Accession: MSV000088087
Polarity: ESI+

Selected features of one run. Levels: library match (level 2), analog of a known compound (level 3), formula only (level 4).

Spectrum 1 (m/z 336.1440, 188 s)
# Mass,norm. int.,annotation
81.0337,3.54,
91.8876,2.28,
97.0649,4.12,C6H9O+
101.0598,2.24,
112.0759,7.24,C6H10NO+
120.0811,2.84,
124.0760,3.47,
137.0600,21.80,C8H9O2+
139.0391,2.73,
149.0600,20.86,C9H9O2+
156.1095,2.27,
164.0709,7.50,C9H10NO2+
173.0969,2.11,
182.0817,5.93,C9H12NO3+
187.1124,2.52,
191.0706,9.13,C11H11O3+
209.0812,100.00,C11H13O4+
210.0842,12.30,
210.1129,8.26,C11H16NO3+
301.1074,3.45,
303.7208,2.56,
336.1423,9.78,C17H22NO6+ (precursor)
Assignment: The ion is C17H22NO6+. Confidence 0.95.

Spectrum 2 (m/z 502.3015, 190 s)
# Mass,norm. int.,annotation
113.0235,23.23,C5H5O3+
145.1015,40.48,C11H13+
157.1012,18.19,C12H13+
169.1013,64.79,C13H13+
171.0807,22.79,C12H11O+
185.0965,40.01,C13H13O+
187.1122,100.00,C13H15O+
195.1174,35.77,C15H15+
209.1328,37.04,C16H17+
211.1120,34.52,C15H15O+
219.1171,21.33,C17H15+
227.1432,84.23,C16H19O+
233.1326,24.49,C18H17+
237.1274,40.99,C17H17O+
239.1066,18.47,C16H15O2+
255.1381,44.87,C17H19O2+
257.1173,36.99,C16H17O3+
279.1381,42.70,
297.1487,77.83,
298.1523,20.56,
315.1597,33.30,
333.1698,37.96,
Assignment: Ion C25H44NO9+, likely [M+NH4]+ of C25H40O9; structure open. Confidence 0.95.

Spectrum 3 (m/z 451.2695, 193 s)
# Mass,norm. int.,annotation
143.0858,16.25,C11H11+
145.1016,13.45,C11H13+
159.1172,14.53,C12H15+
169.1012,19.96,C13H13+
171.1171,11.27,C13H15+
173.0964,32.25,C12H13O+
185.0965,24.66,C13H13O+
185.1328,12.26,C14H17+
187.1127,30.71,C13H15O+
195.1176,19.97,C15H15+
211.1487,13.42,C16H19+
213.1278,100.00,C15H17O+
214.1312,11.19,
215.1435,19.90,C15H19O+
221.1327,18.01,C17H17+
239.1432,79.49,C17H19O+
240.1466,15.03,
257.1537,22.31,C17H21O2+
263.1431,27.64,
281.1540,26.78,
299.1646,22.42,
317.1748,14.87,C19H25O4+
Assignment: Ion C25H39O7+, likely [M+H]+ of C25H38O7; structure open. Confidence 0.97.

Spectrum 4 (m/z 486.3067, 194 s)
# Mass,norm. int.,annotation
138.0919,11.43,
168.0658,12.26,C8H10NO3+
169.1014,10.73,C13H13+
173.0964,21.50,C12H13O+
185.0966,13.15,C13H13O+
187.1123,14.36,C13H15O+
195.1175,14.04,C15H15+
213.1278,100.00,C15H17O+
214.1313,18.44,
215.1432,22.44,C15H19O+
221.1327,16.35,C17H17+
229.1593,10.08,C16H21O+
239.1432,91.26,C17H19O+
240.1466,19.24,
257.1538,16.81,C17H21O2+
263.1432,27.37,C19H19O+
281.1537,30.15,
299.1643,23.29,
317.1751,16.27,
335.1853,11.88,
345.1449,19.41,
349.1396,11.10,
Assignment: Ion C25H44NO8+, likely [M+NH4]+ of C25H40O8; structure open. Confidence 0.92.

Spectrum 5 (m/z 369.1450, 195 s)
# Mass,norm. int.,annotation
86.0965,1.64,
123.0443,21.98,C7H7O2+
124.0479,1.68,
130.0656,8.45,C9H8N+
132.0811,3.04,C9H10N+
144.0810,1.57,C10H10N+
146.0604,12.59,C9H8NO+
159.0918,43.41,C10H11N2+
160.0951,4.41,
165.0549,4.12,C9H9O3+
170.0598,2.41,C11H8NO+
180.0657,3.08,
187.0870,5.08,C11H11N2O+
188.0711,100.00,C11H10NO2+
189.0744,12.15,
205.0975,38.87,C11H13N2O2+
206.1012,4.35,
226.1073,1.52,
323.1389,11.63,C19H19N2O3+
324.1431,3.18,
351.1341,1.68,C20H19N2O4+
369.1454,1.97,C20H21N2O5+ (precursor)
Assignment: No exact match. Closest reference: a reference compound, O=C(CCc1ccccc1)NC(Cc1c[nH]c2ccccc12)C(=O)O ([M+H]+ 337.1547), shifted by +31.9898 (+O2). So [M+H]+ of C20H20N2O5. Probably two more oxygens; the site is not known. The scaffold is a hypothesis.

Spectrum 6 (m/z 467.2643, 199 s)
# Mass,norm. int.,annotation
79.0544,12.90,C6H7+
99.0806,12.76,C6H11O+
110.0715,30.93,
156.0770,29.47,
169.1015,13.46,C13H13+
171.0807,37.89,C12H11O+
173.0963,26.90,C12H13O+
185.0965,100.00,C13H13O+
186.0999,17.86,
187.1121,13.18,C13H15O+
195.1175,17.41,C15H15+
197.0966,17.80,C14H13O+
209.1329,14.11,C16H17+
211.1120,53.91,C15H15O+
237.1275,64.60,C17H17O+
238.1311,12.02,
251.1432,11.58,C18H19O+
255.1382,34.25,C17H19O2+
261.1273,11.74,
279.1382,45.80,
280.1420,10.21,
297.1483,24.35,
Assignment: Ion C25H39O8+, likely [M+H]+ of C25H38O8; structure open. Confidence 0.93.

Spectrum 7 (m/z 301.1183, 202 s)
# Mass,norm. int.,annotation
69.0703,9.20,C5H9+
72.0812,14.22,C4H10N+
81.0703,10.22,C6H9+
85.0287,8.20,C4H5O2+
86.0967,18.35,
89.0599,11.68,
142.0866,9.01,C7H12NO2+
195.0927,22.13,C13H11N2+
196.1211,9.09,
227.0828,10.13,C13H11N2O2+
227.1184,11.65,C14H15N2O+
239.1800,10.27,
241.0982,8.53,C14H13N2O2+
255.1128,100.00,C15H15N2O2+
256.0975,9.08,C15H14NO3+
256.1166,19.12,
257.1293,19.60,C15H17N2O2+
259.1088,11.13,C14H15N2O3+
283.1086,8.65,C16H15N2O3+
287.1029,45.36,C15H15N2O4+
288.1072,9.88,
301.1191,19.63,C16H17N2O4+ (precursor)
Assignment: Ion C16H17N2O4+, likely [M+H]+ of C16H16N2O4; structure open. Confidence 0.92.
Candidates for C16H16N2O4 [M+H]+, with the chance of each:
CCc1c(C(=O)O)ncc2[nH]c3cc(OC)c(OC)cc3c12 (in silico) (5%)
CC1C=C2C(=NC1)c1ncccc1C2(CC(=O)O)CC(=O)O (5%)
O=C(O)CCc1ccc(-c2ccc(CCC(=O)O)cn2)nc1 (5%)
COc1ccc2[nH]c3c(c2c1)CCN1C(=O)CCC31C(=O)O (4%)
something else (81%)

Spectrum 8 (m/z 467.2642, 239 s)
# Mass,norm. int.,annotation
143.0859,20.20,C11H11+
145.1015,16.02,C11H13+
155.0857,33.76,C12H11+
157.1013,61.28,C12H13+
159.1169,35.91,C12H15+
183.1173,80.91,C14H15+
185.1329,18.71,C14H17+
199.1487,71.92,C15H19+
203.1072,53.27,C13H15O2+
207.1172,17.69,C16H15+
209.1328,64.94,C16H17+
223.1483,24.38,C17H19+
227.1432,19.37,C16H19O+
229.1225,20.72,C15H17O2+
233.1326,59.23,C18H17+
245.1537,100.00,C16H21O2+
246.1571,16.55,
251.1431,74.37,C18H19O+
252.1465,16.93,
269.1538,66.46,
273.1487,26.07,C17H21O3+
315.1593,17.96,
Assignment: Ion C25H39O8+, likely [M+H]+ of C25H38O8; structure open. Confidence 0.96.

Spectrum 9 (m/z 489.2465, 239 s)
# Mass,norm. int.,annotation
90.9766,4.35,
101.9965,2.28,
111.0054,2.72,
132.9963,2.17,
144.0431,2.19,
150.8132,2.90,
157.1013,3.99,
159.1168,4.54,C12H15+
168.8321,2.12,
201.7632,2.56,
203.1072,3.50,
209.1325,2.35,
219.1384,2.53,
233.1323,3.27,
251.1436,2.61,
298.6976,2.23,
329.1725,100.00,C18H26NaO4+
330.1756,28.66,
373.1624,44.58,C19H26NaO6+
374.1653,14.23,
445.5002,2.45,
489.2456,23.99,C25H38NaO8+ (precursor)
Assignment: Ion C25H38NaO8+, likely [M+Na]+ of C25H38O8; structure open. Confidence 0.95.
Candidates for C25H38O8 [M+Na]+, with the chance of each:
CCC(C)(C)C(=O)OC1CC(C(=O)O)C=C2C=CC(C)C(CCC(O)CC(O)CC(=O)O)C21 (24%)
something else (76%)

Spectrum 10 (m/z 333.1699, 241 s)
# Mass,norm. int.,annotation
81.0701,17.64,C6H9+
95.0857,24.49,C7H11+
97.0649,15.91,C6H9O+
109.1012,11.07,C8H13+
128.9539,20.04,
145.1014,9.75,C11H13+
159.1172,11.29,C12H15+
183.1173,15.93,C14H15+
197.1331,9.17,C15H17+
199.1488,60.94,C15H19+
200.1525,9.45,
209.1331,9.67,C16H17+
223.1475,9.70,C17H19+
234.1362,9.52,
245.1537,100.00,C16H21O2+
246.1573,27.22,
251.1430,18.97,C18H19O+
269.1535,21.50,C18H21O2+
277.7346,8.80,
279.2318,23.19,
315.1594,12.66,C19H23O4+
333.1693,9.61,C19H25O5+ (precursor)
Assignment: The ion is C19H25O5+. Confidence 0.99.

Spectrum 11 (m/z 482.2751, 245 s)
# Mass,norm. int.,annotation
123.0443,11.52,C7H7O2+
155.0858,16.49,C12H11+
157.1013,100.00,C12H13+
158.1048,12.42,
181.1013,41.67,C14H13+
197.1328,7.39,C15H17+
199.1124,27.95,C14H15O+
203.1070,31.35,C13H15O2+
207.1172,21.88,C16H15+
221.1325,68.16,C17H17+
222.1360,15.22,
225.1272,9.06,C16H17O+
243.1386,12.18,C16H19O2+
245.1176,7.95,C15H17O3+
249.1274,47.88,C18H17O+
250.1311,8.29,
267.1382,66.70,
268.1412,17.81,
295.1320,12.24,
313.1433,27.93,
314.1468,7.44,
331.1541,17.48,
Assignment: Ion C25H40NO8+, likely [M+NH4]+ of C25H36O8; structure open. Confidence 0.98.

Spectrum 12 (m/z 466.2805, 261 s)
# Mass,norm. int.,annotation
76.0396,14.09,
155.0856,12.52,C12H11+
157.1012,28.37,C12H13+
159.1168,23.62,C12H15+
167.0859,12.35,C13H11+
183.1172,100.00,C14H15+
184.1206,21.11,
185.1330,14.09,C14H17+
203.1071,12.29,C13H15O2+
209.1328,53.27,C16H17+
227.1434,18.21,C16H19O+
233.1324,32.98,C18H17+
251.1432,61.08,C18H19O+
252.1465,12.35,
262.9224,14.89,
269.1538,68.70,
270.1569,14.98,
287.1645,23.21,C18H23O3+
315.1591,12.47,
333.1697,11.66,C19H25O5+
414.3001,50.59,
415.3036,13.64,
Assignment: Ion C25H40NO7+, likely [M+NH4]+ of C25H36O7; structure open. Confidence 0.96.
Candidates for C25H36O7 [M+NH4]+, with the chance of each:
CCC(C)(C)C(=O)OC1CC(C(=O)O)C=C2C=CC(C)C(CCC3CC(O)CC(=O)O3)C21 (26%)
CCC(C)(C)C(=O)OC1(C(=O)O)CC=CC2=CCC(C)C(CCC3CC(O)CC(=O)O3)C21 (4%)
something else (70%)

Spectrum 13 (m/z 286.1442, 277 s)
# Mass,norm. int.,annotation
60.0447,6.45,C2H6NO+
67.0546,5.02,C5H7+
69.0702,11.05,C5H9+
81.0701,4.64,C6H9+
82.9451,5.76,
83.0857,5.21,C6H11+
95.0856,10.16,C7H11+
96.0887,4.82,
97.0650,5.28,C6H9O+
97.1013,4.77,C7H13+
112.0757,5.02,C6H10NO+
114.9206,4.72,
123.0807,5.15,C8H11O+
135.0444,13.26,C8H7O2+
137.0966,4.99,C9H13O+
168.8750,4.65,
201.0551,100.00,C12H9O3+
202.0585,18.12,
242.8559,5.30,
246.8383,4.70,
268.1155,5.15,
286.1442,71.14,C17H20NO3+ (precursor)
Assignment: The ion is C17H20NO3+. Likely class: Benzodioxoles. Confidence 1.00.

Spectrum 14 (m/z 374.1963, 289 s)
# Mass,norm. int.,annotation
90.9768,23.01,
91.8893,12.88,
95.0854,6.46,C7H11+
107.0860,8.17,C8H11+
119.0494,6.84,C8H7O+
121.0650,100.00,C8H9O+
131.0494,14.22,C9H7O+
135.1175,7.43,C10H15+
137.0602,46.46,C8H9O2+
147.0445,49.05,C9H7O2+
153.0552,6.34,C8H9O3+
158.9644,6.33,
163.0755,29.86,C10H11O2+
167.0708,8.56,C9H11O3+
168.9445,7.14,
179.0706,90.33,C10H11O3+
180.0737,12.12,
207.1024,7.29,C12H15O3+
223.0967,38.13,C12H15O4+
259.0971,18.71,C15H15O4+
341.1974,6.84,
357.1701,12.61,C21H25O5+
Assignment: Ion C21H28NO5+, likely [M+NH4]+ of C21H24O5; structure open. Confidence 0.95.
Candidates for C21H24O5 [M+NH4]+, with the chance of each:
COc1cccc(CCC(=O)C=CCCc2cc(O)c(O)c(OC)c2)c1 (in silico) (9%)
Gingerenone A, COc1cc(CCC=CC(=O)CCc2ccc(O)c(OC)c2)ccc1O (5%)
something else (86%)

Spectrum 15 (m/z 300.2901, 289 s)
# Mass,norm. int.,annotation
67.0545,7.14,C5H7+
69.0703,12.07,C5H9+
80.9480,8.83,
81.0701,19.92,C6H9+
83.0857,12.32,C6H11+
89.0598,26.59,
93.0702,6.81,C7H9+
95.0854,13.54,C7H11+
96.9219,11.76,
109.1014,11.30,C8H13+
121.1013,10.47,C9H13+
123.1171,8.14,C9H15+
133.0863,12.72,
163.9569,6.81,
167.9249,7.12,
186.9124,12.74,
245.7627,7.03,
252.2682,16.28,C17H34N+
264.2689,18.37,C18H34N+
282.2794,100.00,C18H36NO+
283.1755,10.48,
283.2825,26.22,
Assignment: Ion C18H38NO2+, likely [M+H]+ of C18H37NO2; structure open. Confidence 0.72.

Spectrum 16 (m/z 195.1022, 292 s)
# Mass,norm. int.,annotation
73.0288,21.35,C3H5O2+
83.9299,11.33,
89.0598,97.90,
93.0700,12.01,C7H9+
95.0492,74.02,C6H7O+
109.1016,10.80,C8H13+
113.9639,18.19,
123.0808,18.13,C8H11O+
125.9646,11.18,
126.9723,14.95,
131.9512,17.24,
133.0862,23.90,
135.0443,26.68,C8H7O2+
135.1173,57.13,
136.1207,15.53,
137.0965,16.94,C9H13O+
138.0667,21.96,
149.0600,25.54,C9H9O2+
149.9617,19.12,
167.0705,100.00,C9H11O3+
172.9778,23.11,
195.1014,15.58,C11H15O3+ (precursor)
Assignment: Ion C11H15O3+, likely [M+H]+ of C11H14O3; structure open. Confidence 0.96.
Candidates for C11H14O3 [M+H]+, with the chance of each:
Ethyl 4-ethoxybenzoate, CCOC(=O)c1ccc(OCC)cc1 (41%)
something else (59%)

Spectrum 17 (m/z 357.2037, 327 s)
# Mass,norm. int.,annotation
55.0548,4.97,C4H7+
69.0702,5.56,C5H9+
81.0701,6.23,C6H9+
83.0857,6.43,C6H11+
90.9767,50.54,
93.0700,4.79,C7H9+
95.0856,6.83,C7H11+
105.0700,6.80,C8H9+
107.0857,4.50,C8H11+
119.0858,19.34,C9H11+
121.1014,12.54,C9H13+
123.0419,17.81,C5H8NaO2+
132.0448,6.19,
133.1013,11.43,C10H13+
175.1485,9.27,C13H19+
189.1644,6.54,C14H21+
217.1589,5.71,C15H21O+
220.9349,25.85,
257.1513,100.00,C15H22NaO2+
258.1545,18.43,
288.9221,11.19,
357.2034,19.37,C20H30NaO4+ (precursor)
Assignment: Ion C20H30NaO4+, likely [M+Na]+ of C20H30O4; structure open. Confidence 0.95.
Candidates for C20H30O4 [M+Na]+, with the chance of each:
Crispanone, CC=C(C)C(=O)OC1C=C(C)CCC2(O)C(C(C)C)CC(=O)C12C (12%)
CC=C(C)C(=O)OC1C=C(C(=O)O)CCC=C(C)CCCC1(C)C (12%)
Lapidine, CC=C(C)C(=O)OC1CC(C)=CC(=O)C2(C)CCC(O)(C(C)C)C12 (5%)
something else (71%)

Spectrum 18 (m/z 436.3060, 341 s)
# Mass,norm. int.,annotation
81.0699,8.23,C6H9+
131.0858,9.97,C10H11+
143.0707,9.74,C7H11O3+
145.1013,9.05,C11H13+
157.1013,8.80,C12H13+
159.1167,9.94,C12H15+
169.1015,8.38,C13H13+
171.1171,10.64,C13H15+
173.1328,45.24,C13H17+
174.1364,7.91,
199.1486,100.00,C15H19+
200.1521,17.77,
201.1644,25.15,C15H21+
223.1484,12.48,C17H19+
225.1638,67.38,C17H21+
226.1673,9.75,
239.1795,15.42,C18H23+
243.1745,53.32,C17H23O+
249.1640,16.94,
267.1746,16.63,
285.1851,40.84,
303.1956,14.22,C19H27O3+
Assignment: Level 3: C25H38O5 | [M+NH4]+ | Simvastatin or isomer | CCC(C)(C)C(=O)OC1CC(C)C=C2C=CC(C)C(CCC3CC(O)CC(=O)O3)C21. Compound class: Lactones.

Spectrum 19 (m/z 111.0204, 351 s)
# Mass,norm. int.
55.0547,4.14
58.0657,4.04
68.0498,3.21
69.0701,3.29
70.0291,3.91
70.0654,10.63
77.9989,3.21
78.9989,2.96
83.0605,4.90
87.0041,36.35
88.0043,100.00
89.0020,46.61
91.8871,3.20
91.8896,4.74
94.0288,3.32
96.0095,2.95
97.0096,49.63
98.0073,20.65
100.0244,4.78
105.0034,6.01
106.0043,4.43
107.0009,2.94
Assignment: Not annotated.

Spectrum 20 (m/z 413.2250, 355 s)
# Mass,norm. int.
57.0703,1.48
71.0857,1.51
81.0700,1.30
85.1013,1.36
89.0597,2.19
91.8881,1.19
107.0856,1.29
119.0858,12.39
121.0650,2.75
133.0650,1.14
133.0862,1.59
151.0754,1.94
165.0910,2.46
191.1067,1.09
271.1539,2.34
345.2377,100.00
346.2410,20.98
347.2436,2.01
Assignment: Unassigned.

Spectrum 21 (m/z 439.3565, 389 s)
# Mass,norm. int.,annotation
81.0702,19.36,C6H9+
89.0598,85.94,
90.9766,35.74,
95.0855,32.93,C7H11+
107.0859,16.39,C8H11+
109.1013,36.13,C8H13+
119.0860,24.22,C9H11+
121.1014,33.81,C9H13+
123.1173,20.24,C9H15+
133.0863,59.08,
133.1017,13.87,C10H13+
135.1173,24.77,C10H15+
149.1328,36.96,C11H17+
189.1640,49.44,C14H21+
191.1797,77.34,C14H23+
201.1641,30.71,C15H21+
203.1798,100.00,C15H23+
205.1953,45.29,C15H25+
217.1953,16.67,C16H25+
239.1488,69.68,
240.1531,20.67,
249.1851,15.55,C16H25O2+
Assignment: The ion is C30H47O2+. Likely class: Prenol lipids. Confidence 1.00.
Candidates, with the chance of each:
Oleanolic acid, CC1(C)CCC2(C(=O)O)CCC3(C)C(=CCC4C5(C)CCC(O)C(C)(C)C5CCC43C)C2C1 as [M+H-H2O]+ (15%)
CC1(C)CCC2(C(=O)O)CCC3(C)C(=CCC4C5(C)CC=CC(C)(C)C5CCC43C)C2C1 as [M+H]+ (8%)
Ursolic acid (Malol), CC1CC(C(=O)O)C2CCC3(C)C(=CCC4C5(C)CCC(O)C(C)(C)C5CCC43C)C2C1C as [M+H-H2O]+ (6%)
Betulinic Acid, C=C(C)C1CCC2(C(=O)O)CCC3(C)C(CCC4C5(C)CCC(O)C(C)(C)C5CCC43C)C12 as [M+H-H2O]+ (6%)
CC1CCC2(C(=O)O)CCC3(C)C(=CCC4C5(C)CC=CC(C)(C)C5CCC43C)C2C1C as [M+H]+ (4%)
something else (61%)

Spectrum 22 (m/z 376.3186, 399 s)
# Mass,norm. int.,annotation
55.0548,6.49,C4H7+
59.0496,5.81,C3H7O+
81.0700,6.66,C6H9+
90.9766,5.40,
91.8885,6.46,
95.0855,9.63,C7H11+
97.0649,18.95,C6H9O+
99.0442,16.55,C5H7O2+
101.0599,8.09,C5H9O2+
109.0650,6.98,C7H9O+
109.1014,5.67,C8H13+
111.0807,10.26,C7H11O+
113.0600,10.42,C6H9O2+
115.0758,7.76,C6H11O2+
123.0807,8.41,C8H11O+
123.1171,5.36,C9H15+
149.0235,5.48,
189.0062,8.56,
195.1229,4.93,
335.1670,15.10,
337.1677,17.31,
376.3189,100.00,C22H43NNaO2+ (precursor)
Assignment: The ion is C22H43NNaO2+. This ion alone may not settle the call. Confidence 0.98.

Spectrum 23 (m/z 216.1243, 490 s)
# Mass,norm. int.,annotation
80.9480,40.04,
81.0449,17.52,C4H5N2+
92.0369,15.71,C5H4N2+•
93.0447,22.14,C5H5N2+
97.0762,21.36,C5H9N2+
107.0605,26.68,C6H7N2+
124.0871,16.97,C6H10N3+
133.0636,34.18,C7H7N3+•
134.0716,99.12,C7H8N3+
135.0670,29.15,C6H7N4+
136.0873,19.48,C7H10N3+
149.0824,15.48,C7H9N4+
173.0827,40.06,C9H9N4+
174.0905,100.00,C9H10N4+•
175.0986,91.70,C9H11N4+
176.0934,31.37,
176.1061,15.47,C9H12N4+•
188.1061,20.58,C10H12N4+•
198.1492,15.14,
200.0937,23.23,C10H10N5+
200.1061,42.94,C11H12N4+•
216.1246,74.46,C11H14N5+ (precursor)
Assignment: Best ion formula, uncertain: C11H14N5+. This ion alone may not settle the call. Confidence 0.73.
